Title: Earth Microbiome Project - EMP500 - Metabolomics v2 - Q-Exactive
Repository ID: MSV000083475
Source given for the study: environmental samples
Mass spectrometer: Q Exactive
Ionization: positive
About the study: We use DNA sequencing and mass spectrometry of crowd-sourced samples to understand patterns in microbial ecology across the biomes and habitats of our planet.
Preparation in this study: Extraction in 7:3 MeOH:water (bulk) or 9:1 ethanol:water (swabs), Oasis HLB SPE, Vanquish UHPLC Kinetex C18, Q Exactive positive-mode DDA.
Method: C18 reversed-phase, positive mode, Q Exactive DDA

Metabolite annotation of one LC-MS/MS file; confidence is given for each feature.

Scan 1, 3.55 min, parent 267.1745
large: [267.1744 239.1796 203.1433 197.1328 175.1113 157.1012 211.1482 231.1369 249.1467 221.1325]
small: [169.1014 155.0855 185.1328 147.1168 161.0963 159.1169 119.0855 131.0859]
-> The ion is C19H23O+. Confidence 0.96.
Peak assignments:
267.1744: C19H23O+ (precursor)
239.1796: C18H23+ (CO lost)
221.1325: C17H17+ (C2H6O lost)
211.1482: C16H19+ (C3H4O lost)
203.1433: C14H19O+ (C5H4 lost)
197.1328: C15H17+ (C4H6O lost)
185.1328: C14H17+ (C5H6O lost)
175.1113: C12H15O+ (C7H8 lost)
169.1014: C13H13+ (C6H10O lost)
161.0963: C11H13O+
159.1169: C12H15+
157.1012: C12H13+
155.0855: C12H11+
147.1168: C11H15+
131.0859: C10H11+
119.0855: C9H11+

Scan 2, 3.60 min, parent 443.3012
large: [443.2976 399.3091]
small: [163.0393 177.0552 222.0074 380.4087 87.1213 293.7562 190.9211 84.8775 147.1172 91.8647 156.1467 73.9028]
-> No annotation.

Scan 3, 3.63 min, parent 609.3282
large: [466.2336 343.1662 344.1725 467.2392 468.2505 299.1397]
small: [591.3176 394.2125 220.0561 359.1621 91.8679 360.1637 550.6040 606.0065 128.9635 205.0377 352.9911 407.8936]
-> C33H45N4O7+; most likely C33H44N4O7 as [M+H]+. No structure assigned. Confidence 0.97.
Peak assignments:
591.3176: C33H43N4O6+ (H2O lost)
468.2505: C26H34N3O5+
466.2336: C26H32N3O5+
394.2125: C23H28N3O3+
344.1725: C19H24N2O4+•
343.1662: C19H23N2O4+
299.1397: C17H19N2O3+
220.0561: C6H10N3O6+

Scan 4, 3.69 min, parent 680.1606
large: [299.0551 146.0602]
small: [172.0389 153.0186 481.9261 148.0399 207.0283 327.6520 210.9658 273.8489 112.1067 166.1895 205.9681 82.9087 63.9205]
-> Unassigned.

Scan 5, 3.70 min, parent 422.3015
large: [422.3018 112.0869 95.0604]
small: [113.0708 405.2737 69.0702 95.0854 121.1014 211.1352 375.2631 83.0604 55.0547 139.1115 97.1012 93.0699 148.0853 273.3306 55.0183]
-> The ion is C23H40N3O4+. Class: Fatty Acyls. Confidence 0.97.
Peak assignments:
422.3018: C23H40N3O4+ (precursor)
405.2737: C23H37N2O4+ (NH3 lost)
375.2631: C22H35N2O3+ (CH5NO lost)
211.1352: C15H17N+•
139.1115: C9H15O+
113.0708: C5H9N2O+
112.0869: C5H10N3+
97.1012: C7H13+
95.0854: C7H11+
95.0604: C5H7N2+
93.0699: C7H9+
83.0604: C4H7N2+
69.0702: C5H9+
55.0547: C4H7+
55.0183: C3H3O+

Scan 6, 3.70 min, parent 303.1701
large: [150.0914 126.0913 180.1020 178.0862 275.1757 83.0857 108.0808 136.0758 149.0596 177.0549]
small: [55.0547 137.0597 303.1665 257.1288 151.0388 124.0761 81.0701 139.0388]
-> The ion is C17H23N2O3+. Confidence 0.99.
Peak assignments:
275.1757: C16H23N2O2+ (CO lost)
257.1288: C15H17N2O2+ (C2H6O lost)
180.1020: C10H14NO2+
178.0862: C10H12NO2+
177.0549: C10H9O3+
151.0388: C8H7O3+
150.0914: C9H12NO+
149.0596: C9H9O2+
139.0388: C7H7O3+
137.0597: C8H9O2+
136.0758: C8H10NO+
126.0913: C7H12NO+
124.0761: C7H10NO+
108.0808: C7H10N+
83.0857: C6H11+
81.0701: C6H9+
55.0547: C4H7+

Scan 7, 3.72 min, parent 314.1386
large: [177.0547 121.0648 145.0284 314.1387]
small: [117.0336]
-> The ion is C18H20NO4+. Confidence 1.00.
Peak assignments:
314.1387: C18H20NO4+ (precursor)
177.0547: C10H9O3+
145.0284: C9H5O2+
121.0648: C8H9O+

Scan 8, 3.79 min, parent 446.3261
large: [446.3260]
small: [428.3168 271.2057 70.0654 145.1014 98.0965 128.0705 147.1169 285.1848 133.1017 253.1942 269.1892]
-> The ion is C27H44NO4+. Confidence 0.99.
Peak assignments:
446.3260: C27H44NO4+ (precursor)
428.3168: C27H42NO3+ (H2O lost)
285.1848: C19H25O2+
271.2057: C19H27O+
269.1892: C19H25O+
253.1942: C19H25+
147.1169: C11H15+
145.1014: C11H13+
128.0705: C6H10NO2+
98.0965: C6H12N+
70.0654: C4H8N+

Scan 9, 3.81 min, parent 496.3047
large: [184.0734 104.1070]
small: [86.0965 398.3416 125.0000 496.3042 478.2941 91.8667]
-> Lipid PC 15:0 (C23H46NO8P, [M+H]+); chains and positions are not fixed. Confidence 0.94.
Peak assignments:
496.3042: C23H47NO8P+ (precursor)
184.0734: C5H15NO4P+
125.0000: C2H6O4P+
104.1070: C5H14NO+
86.0965: C5H12N+

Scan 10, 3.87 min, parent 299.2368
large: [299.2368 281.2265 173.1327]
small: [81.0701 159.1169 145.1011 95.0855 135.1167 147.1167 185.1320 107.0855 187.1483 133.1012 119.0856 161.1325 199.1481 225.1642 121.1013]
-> The ion is C21H31O+. Confidence 1.00.
Peak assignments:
299.2368: C21H31O+ (precursor)
281.2265: C21H29+ (H2O lost)
225.1642: C17H21+ (C4H10O lost)
199.1481: C15H19+
187.1483: C14H19+
185.1320: C14H17+
173.1327: C13H17+
161.1325: C12H17+
159.1169: C12H15+
147.1167: C11H15+
145.1011: C11H13+
119.0856: C9H11+
107.0855: C8H11+
95.0855: C7H11+
81.0701: C6H9+

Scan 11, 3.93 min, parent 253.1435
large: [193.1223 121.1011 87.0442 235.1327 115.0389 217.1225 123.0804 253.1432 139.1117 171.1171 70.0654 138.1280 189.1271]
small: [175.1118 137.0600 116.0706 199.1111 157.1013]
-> Ion C14H21O4+; neutral C14H20O4, RDBE 5; structure open.
Peak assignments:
253.1432: C14H21O4+ (precursor)
235.1327: C14H19O3+ (H2O lost)
217.1225: C14H17O2+ (2 H2O lost)
199.1111: C14H15O+ (3 H2O lost)
193.1223: C12H17O2+ (C2H4O2 lost)
189.1271: C13H17O+ (CH2O2 + H2O lost)
175.1118: C12H15O+ (C2H6O3 lost)
171.1171: C13H15+ (CH6O4 lost)
157.1013: C12H13+ (C2H8O4 lost)
139.1117: C9H15O+
137.0600: C8H9O2+
123.0804: C8H11O+
115.0389: C5H7O3+
87.0442: C4H7O2+

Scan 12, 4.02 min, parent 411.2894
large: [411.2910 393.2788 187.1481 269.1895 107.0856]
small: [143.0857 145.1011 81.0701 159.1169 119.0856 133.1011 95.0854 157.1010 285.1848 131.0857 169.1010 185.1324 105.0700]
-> The ion is C27H39O3+. Confidence 1.00.
Peak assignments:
411.2910: C27H39O3+ (precursor)
393.2788: C27H37O2+ (H2O lost)
285.1848: C19H25O2+
269.1895: C19H25O+
187.1481: C14H19+
185.1324: C14H17+
169.1010: C13H13+
159.1169: C12H15+
157.1010: C12H13+
145.1011: C11H13+
143.0857: C11H11+
131.0857: C10H11+
119.0856: C9H11+
107.0856: C8H11+
105.0700: C8H9+
95.0854: C7H11+
81.0701: C6H9+

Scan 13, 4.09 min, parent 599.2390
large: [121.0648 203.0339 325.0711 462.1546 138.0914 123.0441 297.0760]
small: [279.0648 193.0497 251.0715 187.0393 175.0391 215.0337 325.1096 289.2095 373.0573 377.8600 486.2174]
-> C34H35N2O8+; most likely C34H34N2O8 as [M+H]+. No structure assigned. Confidence 0.98.
Candidates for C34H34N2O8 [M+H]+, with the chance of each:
0.16 O=C(NCCc1ccc(O)cc1)C(=Cc1ccc(O)c(O)c1)C(Cc1ccc(O)c(O)c1)C(=O)NCCc1ccc(O)cc1 (in silico)
0.04 O=C(NCCc1ccc(O)cc1)C1Cc2cc(O)c(O)cc2C(c2ccc(O)c(O)c2)C1C(=O)NCCc1ccc(O)cc1 (in silico)
0.80 other
Peak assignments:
462.1546: C26H24NO7+
325.0711: C18H13O6+
297.0760: C17H13O5+
279.0648: C17H11O4+
203.0339: C11H7O4+
193.0497: C10H9O4+
187.0393: C11H7O3+
138.0914: C8H12NO+
123.0441: C7H7O2+
121.0648: C8H9O+

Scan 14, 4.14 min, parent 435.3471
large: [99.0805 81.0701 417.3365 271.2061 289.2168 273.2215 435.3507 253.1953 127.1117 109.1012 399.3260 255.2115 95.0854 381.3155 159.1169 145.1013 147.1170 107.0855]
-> C27H47O4+; most likely C27H46O4 as [M+H]+. No structure assigned. Confidence 0.82.
Peak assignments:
435.3507: C27H47O4+ (precursor)
417.3365: C27H45O3+ (H2O lost)
399.3260: C27H43O2+ (2 H2O lost)
381.3155: C27H41O+ (3 H2O lost)
289.2168: C19H29O2+
273.2215: C19H29O+
159.1169: C12H15+
147.1170: C11H15+
145.1013: C11H13+
127.1117: C8H15O+
109.1012: C8H13+
107.0855: C8H11+
99.0805: C6H11O+
95.0854: C7H11+
81.0701: C6H9+

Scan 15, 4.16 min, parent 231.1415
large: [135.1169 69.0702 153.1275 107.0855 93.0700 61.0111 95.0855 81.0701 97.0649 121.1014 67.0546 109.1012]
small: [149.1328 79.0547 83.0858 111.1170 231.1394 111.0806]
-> The ion is C12H23O2S+. Confidence 0.99.
Peak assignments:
231.1394: C12H23O2S+ (precursor)
153.1275: C10H17O+ (C2H6OS lost)
149.1328: C11H17+ (CH6O2S lost)
111.1170: C8H15+
111.0806: C7H11O+
109.1012: C8H13+
107.0855: C8H11+
97.0649: C6H9O+
95.0855: C7H11+
93.0700: C7H9+
83.0858: C6H11+
81.0701: C6H9+
79.0547: C6H7+
69.0702: C5H9+
67.0546: C5H7+
61.0111: C2H5S+

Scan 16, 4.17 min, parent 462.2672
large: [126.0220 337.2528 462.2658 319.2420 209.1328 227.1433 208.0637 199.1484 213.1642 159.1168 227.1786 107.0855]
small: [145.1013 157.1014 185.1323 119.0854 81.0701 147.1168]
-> Best ion formula, uncertain: C26H40NO4S+. Confidence 0.64.
Peak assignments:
462.2658: C26H40NO4S+ (precursor)
337.2528: C24H33O+
319.2420: C24H31+
227.1786: C17H23+
227.1433: C16H19O+
213.1642: C16H21+
209.1328: C16H17+
208.0637: C7H14NO4S+
199.1484: C15H19+
185.1323: C14H17+
159.1168: C12H15+
157.1014: C12H13+
147.1168: C11H15+
145.1013: C11H13+
126.0220: C2H8NO3S+
119.0854: C9H11+
107.0855: C8H11+
81.0701: C6H9+

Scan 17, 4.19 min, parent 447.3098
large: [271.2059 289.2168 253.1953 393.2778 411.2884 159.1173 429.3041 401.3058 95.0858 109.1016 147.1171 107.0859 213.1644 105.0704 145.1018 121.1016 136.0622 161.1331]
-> The ion is C27H43O5+. Confidence 1.00.
Peak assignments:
411.2884: C27H39O3+ (2 H2O lost)
401.3058: C26H41O3+ (CH2O2 lost)
393.2778: C27H37O2+ (3 H2O lost)
289.2168: C19H29O2+
271.2059: C19H27O+
253.1953: C19H25+
213.1644: C16H21+
161.1331: C12H17+
159.1173: C12H15+
147.1171: C11H15+
145.1018: C11H13+
109.1016: C8H13+
107.0859: C8H11+
105.0704: C8H9+
95.0858: C7H11+

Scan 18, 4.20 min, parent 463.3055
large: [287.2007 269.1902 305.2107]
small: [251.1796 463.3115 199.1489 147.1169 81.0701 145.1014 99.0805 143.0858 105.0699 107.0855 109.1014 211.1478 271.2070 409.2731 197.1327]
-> The ion is C27H43O6+. Confidence 1.00.
Peak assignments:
305.2107: C19H29O3+
287.2007: C19H27O2+
269.1902: C19H25O+
251.1796: C19H23+
199.1489: C15H19+
147.1169: C11H15+
145.1014: C11H13+
99.0805: C6H11O+
81.0701: C6H9+

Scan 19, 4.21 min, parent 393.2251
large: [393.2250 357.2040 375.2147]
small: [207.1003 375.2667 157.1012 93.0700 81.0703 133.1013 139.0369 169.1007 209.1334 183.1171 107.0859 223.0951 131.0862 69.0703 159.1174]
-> C20H34NaO6+; most likely C20H34O6 as [M+Na]+. No structure assigned. Confidence 0.98.
Peak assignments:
393.2250: C20H34NaO6+ (precursor)
375.2147: C20H32NaO5+ (H2O lost)
223.0951: C10H16NaO4+
209.1334: C16H17+
183.1171: C14H15+
169.1007: C13H13+
159.1174: C12H15+
157.1012: C12H13+
139.0369: C5H8NaO3+
131.0862: C10H11+
107.0859: C8H11+
93.0700: C7H9+
81.0703: C6H9+
69.0703: C5H9+

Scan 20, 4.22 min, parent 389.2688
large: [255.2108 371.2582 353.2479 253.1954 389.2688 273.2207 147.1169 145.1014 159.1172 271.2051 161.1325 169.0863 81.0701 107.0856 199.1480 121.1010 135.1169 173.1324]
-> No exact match. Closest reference: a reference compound, CC(C(O)CC(=O)O)C1CCC2C3C(O)CC4CC(O)CCC4(C)C3CCC12C ([M+H-H2O]+ 391.2843), shifted by -2.0157 (-H2). That gives C24H37O4+. The scaffold is a hypothesis.
Peak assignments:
389.2688: C24H37O4+ (precursor)
371.2582: C24H35O3+ (H2O lost)
353.2479: C24H33O2+ (2 H2O lost)
273.2207: C19H29O+
271.2051: C19H27O+
255.2108: C19H27+
253.1954: C19H25+
199.1480: C15H19+
173.1324: C13H17+
169.0863: C9H13O3+
161.1325: C12H17+
159.1172: C12H15+
147.1169: C11H15+
145.1014: C11H13+
107.0856: C8H11+
